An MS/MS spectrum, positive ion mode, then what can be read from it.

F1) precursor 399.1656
strong (>30%): 109.065 [C7H9O+] 119.086 [C9H11+] 123.081 [C8H11O+] 173.096 [C12H13O+] 189.091 [C12H13O2+] 201.092 [C13H13O2+] 215.107 [C14H15O2+] 217.122 [C14H17O2+] 219.102 [C13H15O3+] 229.086 229.122 [C15H17O2+] 231.101 [C14H15O3+] 243.102 245.117 [C15H17O3+] 247.095 257.118 [C16H17O3+] 261.112 [C15H17O4+] 271.098 [C16H15O4+] 271.132 275.093 275.128 [C16H19O4+] 289.109 289.139 299.127 [C18H19O4+] 303.123 [C17H19O5+ (loss of C2H8O4)] 317.139 [C18H21O5+ (loss of CH6O4)] 321.100 321.134 [C17H21O6+ (loss of C2H6O3)] 335.149 [C18H23O6+ (loss of CH2O2 + H2O)] 345.134 [C19H21O6+ (loss of 3 H2O)] 353.163 363.102 363.145 [C19H23O7+ (loss of 2 H2O)] 364.147 381.158 382.156
Result: C19H27O9+; most likely C19H26O9 as [M+H]+. No structure assigned. (p = 0.94). RT = 4.9 min

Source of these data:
Source given for the study: environmental samples
Acquired on: Q-Exactive
Preparation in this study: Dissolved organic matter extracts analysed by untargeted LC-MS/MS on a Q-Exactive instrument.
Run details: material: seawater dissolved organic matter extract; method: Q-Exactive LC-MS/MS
Data set: DOM Scripps Pier - 02162016
Tags: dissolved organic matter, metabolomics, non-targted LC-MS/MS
